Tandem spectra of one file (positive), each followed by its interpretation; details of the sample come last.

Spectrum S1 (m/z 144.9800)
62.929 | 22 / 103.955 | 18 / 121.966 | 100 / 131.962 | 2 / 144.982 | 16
No confident match or formula. Retention 440 s.

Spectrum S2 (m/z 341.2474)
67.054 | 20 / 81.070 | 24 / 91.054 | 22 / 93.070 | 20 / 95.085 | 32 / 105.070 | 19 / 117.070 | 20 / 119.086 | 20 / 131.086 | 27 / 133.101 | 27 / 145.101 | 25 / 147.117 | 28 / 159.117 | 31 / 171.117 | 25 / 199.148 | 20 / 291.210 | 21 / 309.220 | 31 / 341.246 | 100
Composition C23H33O2+; not identified further. Retention 445 s.
Fragment ions: m/z 67.054 C5H7+ | m/z 81.070 C6H9+ | m/z 91.054 C7H7+ | m/z 93.070 C7H9+ | m/z 95.085 C7H11+ | m/z 105.070 C8H9+ | m/z 117.070 C9H9+ | m/z 119.086 C9H11+ | m/z 131.086 C10H11+ | m/z 133.101 C10H13+ | m/z 145.101 C11H13+ (C12H20O2 lost) | m/z 147.117 C11H15+ (C12H18O2 lost) | m/z 159.117 C12H15+ (C11H18O2 lost) | m/z 171.117 C13H15+ (C10H18O2 lost) | m/z 199.148 C15H19+ (C8H14O2 lost) | m/z 291.210 C22H27+ (CH6O2 lost) | m/z 309.220 C22H29O+ (CH4O lost) | m/z 341.246 C23H33O2+ precursor

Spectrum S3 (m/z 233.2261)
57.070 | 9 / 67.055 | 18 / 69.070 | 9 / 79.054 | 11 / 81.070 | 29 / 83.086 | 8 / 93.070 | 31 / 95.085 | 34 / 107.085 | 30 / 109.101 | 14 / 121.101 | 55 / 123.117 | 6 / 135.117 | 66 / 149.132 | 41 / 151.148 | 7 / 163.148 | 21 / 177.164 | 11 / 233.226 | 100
Composition C17H29+; not identified further. Retention 446 s.
Fragment ions: m/z 57.070 C4H9+ (C13H20 lost) | m/z 67.055 C5H7+ (C12H22 lost) | m/z 69.070 C5H9+ (C12H20 lost) | m/z 79.054 C6H7+ (C11H22 lost) | m/z 81.070 C6H9+ (C11H20 lost) | m/z 83.086 C6H11+ (C11H18 lost) | m/z 93.070 C7H9+ (C10H20 lost) | m/z 95.085 C7H11+ (C10H18 lost) | m/z 107.085 C8H11+ (C9H18 lost) | m/z 109.101 C8H13+ (C9H16 lost) | m/z 121.101 C9H13+ (C8H16 lost) | m/z 123.117 C9H15+ (C8H14 lost) | m/z 135.117 C10H15+ (C7H14 lost) | m/z 149.132 C11H17+ (C6H12 lost) | m/z 151.148 C11H19+ (C6H10 lost) | m/z 163.148 C12H19+ (C5H10 lost) | m/z 177.164 C13H21+ (C4H8 lost) | m/z 233.226 C17H29+ precursor

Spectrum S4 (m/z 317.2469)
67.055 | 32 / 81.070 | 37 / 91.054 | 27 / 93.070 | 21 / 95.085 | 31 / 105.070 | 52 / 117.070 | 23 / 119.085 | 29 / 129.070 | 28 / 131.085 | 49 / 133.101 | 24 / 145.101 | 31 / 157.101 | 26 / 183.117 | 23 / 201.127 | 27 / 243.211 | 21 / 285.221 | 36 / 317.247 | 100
Composition C21H33O2+; not identified further. Retention 446 s.
Fragment ions: m/z 67.055 C5H7+ | m/z 81.070 C6H9+ | m/z 91.054 C7H7+ | m/z 93.070 C7H9+ | m/z 95.085 C7H11+ | m/z 105.070 C8H9+ | m/z 117.070 C9H9+ | m/z 119.085 C9H11+ (C12H22O2 lost) | m/z 129.070 C10H9+ (C11H24O2 lost) | m/z 131.085 C10H11+ (C11H22O2 lost) | m/z 133.101 C10H13+ (C11H20O2 lost) | m/z 145.101 C11H13+ (C10H20O2 lost) | m/z 157.101 C12H13+ (C9H20O2 lost) | m/z 201.127 C14H17O+ (C7H16O lost) | m/z 243.211 C18H27+ (C3H6O2 lost) | m/z 285.221 C20H29O+ (CH4O lost) | m/z 317.247 C21H33O2+ precursor

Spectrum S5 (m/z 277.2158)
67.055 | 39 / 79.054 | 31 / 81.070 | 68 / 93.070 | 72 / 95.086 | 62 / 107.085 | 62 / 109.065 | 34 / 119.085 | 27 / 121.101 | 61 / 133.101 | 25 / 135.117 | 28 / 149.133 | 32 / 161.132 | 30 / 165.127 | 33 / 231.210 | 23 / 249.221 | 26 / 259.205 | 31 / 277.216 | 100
Composition C18H29O2+; not identified further. Retention 447 s.
Fragment ions: m/z 67.055 C5H7+ | m/z 79.054 C6H7+ (C12H22O2 lost) | m/z 81.070 C6H9+ (C12H20O2 lost) | m/z 93.070 C7H9+ (C11H20O2 lost) | m/z 95.086 C7H11+ (C11H18O2 lost) | m/z 107.085 C8H11+ (C10H18O2 lost) | m/z 109.065 C7H9O+ (C11H20O lost) | m/z 119.085 C9H11+ (C9H18O2 lost) | m/z 121.101 C9H13+ (C9H16O2 lost) | m/z 133.101 C10H13+ (C8H16O2 lost) | m/z 135.117 C10H15+ (C8H14O2 lost) | m/z 149.133 C11H17+ (C7H12O2 lost) | m/z 161.132 C12H17+ (C6H12O2 lost) | m/z 165.127 C11H17O+ (C7H12O lost) | m/z 231.210 C17H27+ (CH2O2 lost) | m/z 249.221 C17H29O+ (CO lost) | m/z 259.205 C18H27O+ (H2O lost) | m/z 277.216 C18H29O2+ precursor

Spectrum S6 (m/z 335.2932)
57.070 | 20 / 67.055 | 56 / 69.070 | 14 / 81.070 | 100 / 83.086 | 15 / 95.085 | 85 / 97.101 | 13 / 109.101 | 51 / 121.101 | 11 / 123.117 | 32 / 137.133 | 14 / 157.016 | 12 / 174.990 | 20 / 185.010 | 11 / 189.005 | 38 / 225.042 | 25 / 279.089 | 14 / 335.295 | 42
Composition C22H39O2+; not identified further. Retention 450 s.
Fragment ions: m/z 57.070 C4H9+ | m/z 67.055 C5H7+ | m/z 69.070 C5H9+ | m/z 81.070 C6H9+ | m/z 83.086 C6H11+ | m/z 95.085 C7H11+ | m/z 97.101 C7H13+ | m/z 109.101 C8H13+ | m/z 121.101 C9H13+ | m/z 123.117 C9H15+ | m/z 137.133 C10H17+ (C12H22O2 lost) | m/z 335.295 C22H39O2+ precursor

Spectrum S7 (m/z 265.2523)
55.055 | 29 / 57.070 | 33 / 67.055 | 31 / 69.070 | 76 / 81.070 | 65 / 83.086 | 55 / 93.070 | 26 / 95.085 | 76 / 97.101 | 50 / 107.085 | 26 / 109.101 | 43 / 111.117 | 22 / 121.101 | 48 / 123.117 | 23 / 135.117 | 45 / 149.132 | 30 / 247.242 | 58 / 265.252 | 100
Lipid FA 18:1 (C18H34O2, [M+H-H2O]+), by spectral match. Retention 454 s.
Fragment ions: m/z 55.055 C4H7+ | m/z 57.070 C4H9+ | m/z 67.055 C5H7+ (C13H26O lost) | m/z 69.070 C5H9+ (C13H24O lost) | m/z 81.070 C6H9+ (C12H24O lost) | m/z 83.086 C6H11+ (C12H22O lost) | m/z 93.070 C7H9+ (C11H24O lost) | m/z 95.085 C7H11+ (C11H22O lost) | m/z 97.101 C7H13+ (C11H20O lost) | m/z 107.085 C8H11+ (C10H22O lost) | m/z 109.101 C8H13+ (C10H20O lost) | m/z 111.117 C8H15+ (C10H18O lost) | m/z 121.101 C9H13+ (C9H20O lost) | m/z 123.117 C9H15+ (C9H18O lost) | m/z 135.117 C10H15+ (C8H18O lost) | m/z 149.132 C11H17+ (C7H16O lost) | m/z 247.242 C18H31+ (H2O lost) | m/z 265.252 C18H33O+ precursor

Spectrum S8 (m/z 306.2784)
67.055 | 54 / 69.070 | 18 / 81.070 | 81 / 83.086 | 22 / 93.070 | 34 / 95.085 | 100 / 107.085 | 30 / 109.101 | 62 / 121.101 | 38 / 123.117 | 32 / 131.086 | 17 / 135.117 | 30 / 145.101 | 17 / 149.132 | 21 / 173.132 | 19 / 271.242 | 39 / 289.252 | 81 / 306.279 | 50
Composition C20H36NO+; not identified further. Retention 454 s.
Fragment ions: m/z 67.055 C5H7+ | m/z 69.070 C5H9+ | m/z 81.070 C6H9+ | m/z 83.086 C6H11+ | m/z 93.070 C7H9+ | m/z 95.085 C7H11+ | m/z 107.085 C8H11+ (C12H25NO lost) | m/z 109.101 C8H13+ (C12H23NO lost) | m/z 121.101 C9H13+ (C11H23NO lost) | m/z 123.117 C9H15+ (C11H21NO lost) | m/z 131.086 C10H11+ (C10H25NO lost) | m/z 135.117 C10H15+ (C10H21NO lost) | m/z 145.101 C11H13+ (C9H23NO lost) | m/z 149.132 C11H17+ (C9H19NO lost) | m/z 271.242 C20H31+ (H2O + NH3 lost) | m/z 289.252 C20H33O+ (NH3 lost) | m/z 306.279 C20H36NO+ precursor

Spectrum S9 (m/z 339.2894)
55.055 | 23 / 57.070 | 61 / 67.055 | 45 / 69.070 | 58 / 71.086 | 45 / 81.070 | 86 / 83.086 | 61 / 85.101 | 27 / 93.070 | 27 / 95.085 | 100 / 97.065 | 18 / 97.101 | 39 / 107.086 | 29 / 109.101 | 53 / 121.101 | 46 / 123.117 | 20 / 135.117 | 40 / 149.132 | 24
Ion C21H39O3+, likely [M+H-H2O]+ of C21H40O4; structure open. Retention 454 s.
Fragment ions: m/z 55.055 C4H7+ | m/z 57.070 C4H9+ | m/z 67.055 C5H7+ | m/z 69.070 C5H9+ | m/z 71.086 C5H11+ | m/z 81.070 C6H9+ | m/z 83.086 C6H11+ | m/z 85.101 C6H13+ | m/z 93.070 C7H9+ | m/z 95.085 C7H11+ | m/z 97.065 C6H9O+ | m/z 97.101 C7H13+ | m/z 107.086 C8H11+ | m/z 109.101 C8H13+ | m/z 121.101 C9H13+ | m/z 123.117 C9H15+ | m/z 135.117 C10H15+ | m/z 149.132 C11H17+ (C10H22O3 lost)

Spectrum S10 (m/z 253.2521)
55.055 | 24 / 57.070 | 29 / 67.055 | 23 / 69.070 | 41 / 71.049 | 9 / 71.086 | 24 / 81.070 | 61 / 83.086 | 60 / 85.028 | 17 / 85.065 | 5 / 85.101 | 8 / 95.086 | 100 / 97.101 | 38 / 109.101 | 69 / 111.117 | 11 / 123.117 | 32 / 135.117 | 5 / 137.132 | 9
Composition C17H33O+; not identified further. Retention 455 s.
Fragment ions: m/z 55.055 C4H7+ (C13H26O lost) | m/z 57.070 C4H9+ (C13H24O lost) | m/z 67.055 C5H7+ (C12H26O lost) | m/z 69.070 C5H9+ (C12H24O lost) | m/z 71.049 C4H7O+ (C13H26 lost) | m/z 71.086 C5H11+ (C12H22O lost) | m/z 81.070 C6H9+ (C11H24O lost) | m/z 83.086 C6H11+ (C11H22O lost) | m/z 85.065 C5H9O+ (C12H24 lost) | m/z 85.101 C6H13+ (C11H20O lost) | m/z 95.086 C7H11+ (C10H22O lost) | m/z 97.101 C7H13+ (C10H20O lost) | m/z 109.101 C8H13+ (C9H20O lost) | m/z 111.117 C8H15+ (C9H18O lost) | m/z 123.117 C9H15+ (C8H18O lost) | m/z 135.117 C10H15+ (C7H18O lost) | m/z 137.132 C10H17+ (C7H16O lost)

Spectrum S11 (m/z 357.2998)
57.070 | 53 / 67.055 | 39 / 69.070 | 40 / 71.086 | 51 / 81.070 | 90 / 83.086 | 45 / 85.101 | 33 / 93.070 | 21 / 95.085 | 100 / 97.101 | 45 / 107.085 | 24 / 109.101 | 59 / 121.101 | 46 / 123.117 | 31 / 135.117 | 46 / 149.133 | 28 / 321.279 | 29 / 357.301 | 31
Lipid MG 18:1 (C21H40O4, [M+H]+); chains and positions are not fixed. Retention 455 s.
Fragment ions: m/z 57.070 C4H9+ | m/z 67.055 C5H7+ | m/z 69.070 C5H9+ | m/z 71.086 C5H11+ | m/z 81.070 C6H9+ | m/z 83.086 C6H11+ | m/z 85.101 C6H13+ | m/z 93.070 C7H9+ | m/z 95.085 C7H11+ | m/z 97.101 C7H13+ | m/z 107.085 C8H11+ | m/z 109.101 C8H13+ | m/z 121.101 C9H13+ | m/z 123.117 C9H15+ | m/z 135.117 C10H15+ | m/z 149.133 C11H17+ | m/z 321.279 C21H37O2+ (2 H2O lost) | m/z 357.301 C21H41O4+ precursor

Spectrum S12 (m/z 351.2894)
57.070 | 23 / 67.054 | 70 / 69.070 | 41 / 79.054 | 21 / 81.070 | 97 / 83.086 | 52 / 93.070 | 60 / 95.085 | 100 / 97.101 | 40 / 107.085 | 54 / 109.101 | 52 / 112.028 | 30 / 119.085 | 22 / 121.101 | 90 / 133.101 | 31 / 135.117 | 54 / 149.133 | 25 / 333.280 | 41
Composition C22H39O3+; not identified further. Retention 459 s.
Fragment ions: m/z 57.070 C4H9+ | m/z 67.054 C5H7+ | m/z 69.070 C5H9+ | m/z 79.054 C6H7+ | m/z 81.070 C6H9+ | m/z 83.086 C6H11+ | m/z 93.070 C7H9+ | m/z 95.085 C7H11+ | m/z 97.101 C7H13+ | m/z 107.085 C8H11+ | m/z 109.101 C8H13+ | m/z 119.085 C9H11+ | m/z 121.101 C9H13+ | m/z 133.101 C10H13+ | m/z 135.117 C10H15+ | m/z 149.133 C11H17+ | m/z 333.280 C22H37O2+ (H2O lost)

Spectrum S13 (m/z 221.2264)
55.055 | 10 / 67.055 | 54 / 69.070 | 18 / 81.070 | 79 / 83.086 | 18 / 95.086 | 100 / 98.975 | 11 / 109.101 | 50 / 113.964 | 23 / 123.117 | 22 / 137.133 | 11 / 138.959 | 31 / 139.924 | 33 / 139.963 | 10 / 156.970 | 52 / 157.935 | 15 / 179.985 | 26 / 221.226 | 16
Composition C16H29+; not identified further. Retention 461 s.
Fragment ions: m/z 55.055 C4H7+ (C12H22 lost) | m/z 67.055 C5H7+ (C11H22 lost) | m/z 69.070 C5H9+ (C11H20 lost) | m/z 81.070 C6H9+ (C10H20 lost) | m/z 83.086 C6H11+ (C10H18 lost) | m/z 95.086 C7H11+ (C9H18 lost) | m/z 109.101 C8H13+ (C8H16 lost) | m/z 123.117 C9H15+ (C7H14 lost) | m/z 137.133 C10H17+ (C6H12 lost) | m/z 221.226 C16H29+ precursor

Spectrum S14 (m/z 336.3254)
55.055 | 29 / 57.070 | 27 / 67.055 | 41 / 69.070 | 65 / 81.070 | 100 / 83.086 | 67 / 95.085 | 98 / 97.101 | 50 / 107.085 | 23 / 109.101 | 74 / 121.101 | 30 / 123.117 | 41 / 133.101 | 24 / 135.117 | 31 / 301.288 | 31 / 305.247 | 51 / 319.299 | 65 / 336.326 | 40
Composition C22H42NO+; not identified further. Retention 463 s.
Fragment ions: m/z 55.055 C4H7+ | m/z 57.070 C4H9+ | m/z 67.055 C5H7+ | m/z 69.070 C5H9+ | m/z 81.070 C6H9+ | m/z 83.086 C6H11+ | m/z 95.085 C7H11+ | m/z 97.101 C7H13+ | m/z 107.085 C8H11+ | m/z 109.101 C8H13+ | m/z 121.101 C9H13+ | m/z 123.117 C9H15+ | m/z 133.101 C10H13+ | m/z 135.117 C10H15+ | m/z 301.288 C22H37+ (H2O + NH3 lost) | m/z 319.299 C22H39O+ (NH3 lost) | m/z 336.326 C22H42NO+ precursor

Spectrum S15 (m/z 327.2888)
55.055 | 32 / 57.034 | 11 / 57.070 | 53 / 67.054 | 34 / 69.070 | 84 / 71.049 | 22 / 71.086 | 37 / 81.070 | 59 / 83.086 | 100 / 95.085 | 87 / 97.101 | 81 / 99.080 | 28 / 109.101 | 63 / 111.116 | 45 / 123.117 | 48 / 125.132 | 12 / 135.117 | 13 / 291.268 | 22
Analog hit: MG 18:1 | [M+H-H2O]+ | delta -12.0000 | -C. (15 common, 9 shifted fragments) Ion formula C20H39O3+. The formula is firmer than the structure. Retention 464 s.
Fragment ions: m/z 55.055 C4H7+ | m/z 57.034 C3H5O+ | m/z 57.070 C4H9+ | m/z 67.054 C5H7+ | m/z 69.070 C5H9+ | m/z 71.049 C4H7O+ | m/z 71.086 C5H11+ | m/z 81.070 C6H9+ | m/z 83.086 C6H11+ | m/z 95.085 C7H11+ | m/z 97.101 C7H13+ | m/z 99.080 C6H11O+ | m/z 109.101 C8H13+ | m/z 111.116 C8H15+ | m/z 123.117 C9H15+ | m/z 125.132 C9H17+ | m/z 135.117 C10H15+ (C10H24O3 lost)

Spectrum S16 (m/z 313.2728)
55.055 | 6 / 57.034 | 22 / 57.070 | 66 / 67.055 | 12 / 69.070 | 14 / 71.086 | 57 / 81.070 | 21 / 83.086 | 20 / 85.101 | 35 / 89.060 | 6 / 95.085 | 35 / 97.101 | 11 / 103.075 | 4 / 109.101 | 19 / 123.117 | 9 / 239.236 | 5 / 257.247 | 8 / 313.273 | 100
Composition C19H37O3+; not identified further. Retention 466 s.
Fragment ions: m/z 55.055 C4H7+ | m/z 57.034 C3H5O+ | m/z 57.070 C4H9+ | m/z 67.055 C5H7+ | m/z 69.070 C5H9+ | m/z 71.086 C5H11+ | m/z 81.070 C6H9+ | m/z 83.086 C6H11+ | m/z 85.101 C6H13+ | m/z 95.085 C7H11+ | m/z 97.101 C7H13+ | m/z 103.075 C5H11O2+ | m/z 109.101 C8H13+ | m/z 123.117 C9H15+ (C10H22O3 lost) | m/z 239.236 C16H31O+ (C3H6O2 lost) | m/z 257.247 C16H33O2+ (C3H4O lost) | m/z 313.273 C19H37O3+ precursor

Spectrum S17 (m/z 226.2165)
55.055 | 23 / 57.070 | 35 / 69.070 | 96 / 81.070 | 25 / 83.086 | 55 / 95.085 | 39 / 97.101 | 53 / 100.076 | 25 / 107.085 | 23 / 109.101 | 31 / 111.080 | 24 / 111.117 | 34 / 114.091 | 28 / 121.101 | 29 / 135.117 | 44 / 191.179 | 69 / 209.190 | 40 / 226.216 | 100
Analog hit: FA 18:1 amide | [M+H]+ | delta -56.0626 | -C4H8. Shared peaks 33, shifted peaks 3. That gives C14H27NO ([M+H]+). Likely change: C4H8 fewer (shorter chain). Retention 468 s.
Fragment ions: m/z 55.055 C4H7+ (C10H21NO lost) | m/z 57.070 C4H9+ (C10H19NO lost) | m/z 69.070 C5H9+ (C9H19NO lost) | m/z 81.070 C6H9+ (C8H19NO lost) | m/z 83.086 C6H11+ (C8H17NO lost) | m/z 95.085 C7H11+ (C7H17NO lost) | m/z 97.101 C7H13+ (C7H15NO lost) | m/z 100.076 C5H10NO+ (C9H18 lost) | m/z 107.085 C8H11+ (C6H17NO lost) | m/z 109.101 C8H13+ (C6H15NO lost) | m/z 111.080 C7H11O+ (C7H17N lost) | m/z 111.117 C8H15+ (C6H13NO lost) | m/z 114.091 C6H12NO+ (C8H16 lost) | m/z 121.101 C9H13+ (C5H15NO lost) | m/z 191.179 C14H23+ (H2O + NH3 lost) | m/z 209.190 C14H25O+ (NH3 lost) | m/z 226.216 C14H28NO+ precursor

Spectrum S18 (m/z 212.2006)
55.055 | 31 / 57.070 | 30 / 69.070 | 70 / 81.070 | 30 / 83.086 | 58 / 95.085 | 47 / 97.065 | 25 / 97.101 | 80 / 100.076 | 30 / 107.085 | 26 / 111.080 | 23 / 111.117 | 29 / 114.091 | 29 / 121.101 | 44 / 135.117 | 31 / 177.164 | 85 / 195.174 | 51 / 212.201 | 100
Composition C13H26NO+; not identified further. Retention 468 s.
Fragment ions: m/z 55.055 C4H7+ (C9H19NO lost) | m/z 57.070 C4H9+ (C9H17NO lost) | m/z 69.070 C5H9+ (C8H17NO lost) | m/z 81.070 C6H9+ (C7H17NO lost) | m/z 83.086 C6H11+ (C7H15NO lost) | m/z 95.085 C7H11+ (C6H15NO lost) | m/z 97.065 C6H9O+ (C7H17N lost) | m/z 97.101 C7H13+ (C6H13NO lost) | m/z 100.076 C5H10NO+ (C8H16 lost) | m/z 107.085 C8H11+ (C5H15NO lost) | m/z 111.080 C7H11O+ (C6H15N lost) | m/z 111.117 C8H15+ (C5H11NO lost) | m/z 114.091 C6H12NO+ (C7H14 lost) | m/z 135.117 C10H15+ (C3H11NO lost) | m/z 177.164 C13H21+ (H2O + NH3 lost) | m/z 195.174 C13H23O+ (NH3 lost) | m/z 212.201 C13H26NO+ precursor

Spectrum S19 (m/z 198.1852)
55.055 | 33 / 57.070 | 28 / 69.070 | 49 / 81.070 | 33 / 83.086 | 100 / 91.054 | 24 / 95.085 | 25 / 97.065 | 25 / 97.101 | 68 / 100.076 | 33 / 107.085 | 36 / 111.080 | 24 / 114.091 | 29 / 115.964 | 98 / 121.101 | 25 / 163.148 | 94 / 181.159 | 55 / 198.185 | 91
Composition C12H24NO+; not identified further. Retention 468 s.
Ranked candidates for C12H25NO2 [M+H-H2O]+: 3-hydroxydodecanamide, CCCCCCCCCC(O)CC(N)=O: 7% | CCCCCCC(O)CCCCC(N)=O (in silico): 3% | not listed: 90%
Fragment ions: m/z 55.055 C4H7+ (C8H17NO lost) | m/z 57.070 C4H9+ (C8H15NO lost) | m/z 69.070 C5H9+ (C7H15NO lost) | m/z 81.070 C6H9+ (C6H15NO lost) | m/z 83.086 C6H11+ (C6H13NO lost) | m/z 91.054 C7H7+ (C5H17NO lost) | m/z 95.085 C7H11+ (C5H13NO lost) | m/z 97.065 C6H9O+ (C6H15N lost) | m/z 97.101 C7H13+ (C5H11NO lost) | m/z 100.076 C5H10NO+ (C7H14 lost) | m/z 107.085 C8H11+ (C4H13NO lost) | m/z 111.080 C7H11O+ (C5H13N lost) | m/z 114.091 C6H12NO+ (C6H12 lost) | m/z 121.101 C9H13+ (C3H11NO lost) | m/z 163.148 C12H19+ (H2O + NH3 lost) | m/z 181.159 C12H21O+ (NH3 lost) | m/z 198.185 C12H24NO+ precursor

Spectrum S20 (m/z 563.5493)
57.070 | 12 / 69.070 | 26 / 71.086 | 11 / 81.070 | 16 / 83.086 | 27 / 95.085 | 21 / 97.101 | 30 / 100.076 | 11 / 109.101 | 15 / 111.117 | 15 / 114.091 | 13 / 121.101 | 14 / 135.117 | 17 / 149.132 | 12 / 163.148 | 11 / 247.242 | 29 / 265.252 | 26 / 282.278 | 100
Composition C36H71N2O2+; not identified further. Class: Fatty Acyls. Retention 469 s.
Fragment ions: m/z 57.070 C4H9+ | m/z 69.070 C5H9+ | m/z 71.086 C5H11+ | m/z 81.070 C6H9+ | m/z 83.086 C6H11+ | m/z 95.085 C7H11+ | m/z 97.101 C7H13+ | m/z 100.076 C5H10NO+ | m/z 109.101 C8H13+ | m/z 111.117 C8H15+ | m/z 114.091 C6H12NO+ | m/z 121.101 C9H13+ | m/z 135.117 C10H15+ | m/z 149.132 C11H17+ | m/z 163.148 C12H19+ | m/z 247.242 C18H31+ | m/z 265.252 C18H33O+ | m/z 282.278 C18H36NO+

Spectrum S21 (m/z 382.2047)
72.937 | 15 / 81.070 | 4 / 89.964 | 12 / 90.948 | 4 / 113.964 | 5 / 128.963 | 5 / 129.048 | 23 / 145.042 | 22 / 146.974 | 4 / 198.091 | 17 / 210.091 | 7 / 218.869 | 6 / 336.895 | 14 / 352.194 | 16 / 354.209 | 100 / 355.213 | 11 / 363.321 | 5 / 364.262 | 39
No annotation. Retention 469 s.

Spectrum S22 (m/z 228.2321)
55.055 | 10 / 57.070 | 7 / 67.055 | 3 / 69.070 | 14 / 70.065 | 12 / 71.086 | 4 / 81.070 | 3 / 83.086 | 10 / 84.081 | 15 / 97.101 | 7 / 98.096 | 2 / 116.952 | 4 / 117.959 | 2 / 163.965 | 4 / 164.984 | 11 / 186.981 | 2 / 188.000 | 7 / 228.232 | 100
Ion C14H30NO+, likely [M+H]+ of C14H29NO; structure open. Retention 472 s.
Ranked candidates for C14H29NO [M+H]+: N-tetradecylidenehydroxylamine, CCCCCCCCCCCCCC=NO: 12% | not listed: 88%
Fragment ions: m/z 55.055 C4H7+ (C10H23NO lost) | m/z 57.070 C4H9+ (C10H21NO lost) | m/z 67.055 C5H7+ (C9H23NO lost) | m/z 69.070 C5H9+ (C9H21NO lost) | m/z 70.065 C4H8N+ (C10H22O lost) | m/z 71.086 C5H11+ (C9H19NO lost) | m/z 81.070 C6H9+ (C8H21NO lost) | m/z 83.086 C6H11+ (C8H19NO lost) | m/z 84.081 C5H10N+ (C9H20O lost) | m/z 97.101 C7H13+ (C7H17NO lost) | m/z 98.096 C6H12N+ (C8H18O lost) | m/z 228.232 C14H30NO+ precursor

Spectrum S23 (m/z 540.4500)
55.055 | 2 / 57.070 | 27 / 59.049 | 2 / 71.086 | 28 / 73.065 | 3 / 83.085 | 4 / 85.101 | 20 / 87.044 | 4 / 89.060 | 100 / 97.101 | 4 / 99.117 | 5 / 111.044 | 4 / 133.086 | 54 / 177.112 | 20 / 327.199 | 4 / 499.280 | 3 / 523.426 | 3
Ion C28H62NO8+, likely [M+NH4]+ of C28H58O8; structure open. Class: Organooxygen compounds. Retention 474 s.
Ranked candidates for C28H58O8 [M+NH4]+: CCCCCCCCCCCCCCOCCOCCOCCOCCOCCOCCOCCO: 48% | not listed: 52%
Fragment ions: m/z 57.070 C4H9+ | m/z 71.086 C5H11+ | m/z 85.101 C6H13+ | m/z 97.101 C7H13+ | m/z 99.117 C7H15+

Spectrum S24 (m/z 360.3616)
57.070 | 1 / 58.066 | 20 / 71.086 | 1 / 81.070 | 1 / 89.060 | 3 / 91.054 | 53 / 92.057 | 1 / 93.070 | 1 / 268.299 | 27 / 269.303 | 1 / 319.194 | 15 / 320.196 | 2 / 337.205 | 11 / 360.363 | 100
Cetalkonium, CCCCCCCCCCCCCCCC[N+](C)(C)Cc1ccccc1 or a close isomer (C25H46N, [M]+). Retention 474 s.
Ranked candidates for C25H46N [M]+: Cetalkonium, CCCCCCCCCCCCCCCC[N+](C)(C)Cc1ccccc1: 97% | not listed: 3%
Fragment ions: m/z 58.066 C3H8N+ | m/z 91.054 C7H7+ | m/z 268.299 C18H38N+ (C7H8 lost) | m/z 360.363 C25H46N+ precursor

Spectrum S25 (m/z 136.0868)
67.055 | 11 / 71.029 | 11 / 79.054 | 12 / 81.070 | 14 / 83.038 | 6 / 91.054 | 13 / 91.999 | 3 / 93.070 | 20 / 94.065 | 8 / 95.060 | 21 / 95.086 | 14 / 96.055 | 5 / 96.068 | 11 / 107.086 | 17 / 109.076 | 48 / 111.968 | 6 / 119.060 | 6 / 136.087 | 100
Composition C7H10N3+; not identified further. Retention 475 s.
Fragment ions: m/z 67.055 C5H7+ (C2H3N3 lost) | m/z 79.054 C6H7+ (CH3N3 lost) | m/z 81.070 C6H9+ (CHN3 lost) | m/z 94.065 C6H8N+ (CH2N2 lost) | m/z 95.060 C5H7N2+ (C2H3N lost) | m/z 96.055 C4H6N3+ (C3H4 lost) | m/z 109.076 C6H9N2+ (HCN lost) | m/z 119.060 C7H7N2+ (NH3 lost) | m/z 136.087 C7H10N3+ precursor

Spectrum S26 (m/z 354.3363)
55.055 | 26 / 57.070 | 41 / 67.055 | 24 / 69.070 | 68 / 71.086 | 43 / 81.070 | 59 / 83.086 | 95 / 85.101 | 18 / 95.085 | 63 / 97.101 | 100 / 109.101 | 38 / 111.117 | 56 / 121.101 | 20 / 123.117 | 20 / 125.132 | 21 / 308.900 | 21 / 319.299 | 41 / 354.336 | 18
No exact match. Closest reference: FA 22:1 amide ([M+H]+ 338.3417), shifted by +15.9949 (+O). (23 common, 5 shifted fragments) That gives C22H43NO2 ([M+H]+). The link is tentative. Retention 477 s.
Fragment ions: m/z 55.055 C4H7+ | m/z 57.070 C4H9+ | m/z 67.055 C5H7+ | m/z 69.070 C5H9+ | m/z 71.086 C5H11+ | m/z 81.070 C6H9+ | m/z 83.086 C6H11+ | m/z 85.101 C6H13+ | m/z 95.085 C7H11+ | m/z 97.101 C7H13+ | m/z 109.101 C8H13+ | m/z 111.117 C8H15+ | m/z 121.101 C9H13+ | m/z 123.117 C9H15+ | m/z 125.132 C9H17+ | m/z 319.299 C22H39O+ (H2O + NH3 lost) | m/z 354.336 C22H44NO2+ precursor

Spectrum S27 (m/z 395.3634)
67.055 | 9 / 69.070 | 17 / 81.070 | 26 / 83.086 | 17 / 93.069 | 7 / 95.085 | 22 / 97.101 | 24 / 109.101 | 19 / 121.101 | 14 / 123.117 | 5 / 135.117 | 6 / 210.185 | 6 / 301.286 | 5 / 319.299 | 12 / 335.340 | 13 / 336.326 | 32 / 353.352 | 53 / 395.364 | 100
Tentative composition C24H47N2O2+. Retention 477 s.
Fragment ions: m/z 67.055 C5H7+ | m/z 69.070 C5H9+ | m/z 81.070 C6H9+ | m/z 83.086 C6H11+ | m/z 93.069 C7H9+ | m/z 95.085 C7H11+ | m/z 97.101 C7H13+ | m/z 109.101 C8H13+ | m/z 121.101 C9H13+ | m/z 123.117 C9H15+ | m/z 135.117 C10H15+ | m/z 210.185 C13H24NO+ (C11H23NO lost) | m/z 319.299 C22H39O+ (C2H8N2O lost) | m/z 336.326 C22H42NO+ (C2H5NO lost) | m/z 353.352 C22H45N2O+ (C2H2O lost) | m/z 395.364 C24H47N2O2+ precursor

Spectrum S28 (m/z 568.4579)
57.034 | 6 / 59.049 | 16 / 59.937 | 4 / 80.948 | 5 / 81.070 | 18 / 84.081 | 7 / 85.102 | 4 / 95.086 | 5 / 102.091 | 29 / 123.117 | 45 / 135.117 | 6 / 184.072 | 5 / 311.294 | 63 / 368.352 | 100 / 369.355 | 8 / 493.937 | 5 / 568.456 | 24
Ion C33H62NO6+, likely [M+H]+ of C33H61NO6; structure open. Retention 484 s.
Ranked candidates for C33H61NO6 [M+H]+: CCCCCCCCCCCCCCCCCC(=O)OCCN1C(C)(C)CC(OC(=O)CCC(=O)O)CC1(C)C (in silico): 22% | not listed: 78%
Fragment ions: m/z 57.034 C3H5O+ | m/z 59.049 C3H7O+ | m/z 81.070 C6H9+ | m/z 84.081 C5H10N+ | m/z 95.086 C7H11+ | m/z 102.091 C5H12NO+ | m/z 123.117 C9H15+ | m/z 135.117 C10H15+ | m/z 311.294 C20H39O2+ | m/z 368.352 C23H46NO2+ | m/z 568.456 C33H62NO6+ precursor

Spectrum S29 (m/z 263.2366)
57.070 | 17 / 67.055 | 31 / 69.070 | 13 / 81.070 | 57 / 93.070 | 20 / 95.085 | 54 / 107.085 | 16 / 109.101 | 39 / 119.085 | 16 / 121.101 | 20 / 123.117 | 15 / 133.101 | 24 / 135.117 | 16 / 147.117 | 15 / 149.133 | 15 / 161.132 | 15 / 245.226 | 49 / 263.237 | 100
Composition C18H31O+; not identified further. Retention 484 s.
Fragment ions: m/z 57.070 C4H9+ | m/z 67.055 C5H7+ (C13H24O lost) | m/z 69.070 C5H9+ (C13H22O lost) | m/z 81.070 C6H9+ (C12H22O lost) | m/z 93.070 C7H9+ (C11H22O lost) | m/z 95.085 C7H11+ (C11H20O lost) | m/z 107.085 C8H11+ (C10H20O lost) | m/z 109.101 C8H13+ (C10H18O lost) | m/z 119.085 C9H11+ (C9H20O lost) | m/z 121.101 C9H13+ (C9H18O lost) | m/z 123.117 C9H15+ (C9H16O lost) | m/z 133.101 C10H13+ (C8H18O lost) | m/z 135.117 C10H15+ (C8H16O lost) | m/z 147.117 C11H15+ (C7H16O lost) | m/z 149.133 C11H17+ (C7H14O lost) | m/z 161.132 C12H17+ (C6H14O lost) | m/z 245.226 C18H29+ (H2O lost) | m/z 263.237 C18H31O+ precursor

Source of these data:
Source: Mus musculus
Acquired on: Q Exactive
This injection: material: serum; method: C18 reverse phase, positive mode, Q Exactive; extract: methanol-water (4:1); health: healthy; strain: C57BL/6N; treatment: control (no sleep deprivation)
Dataset: ONR Primary - plasma
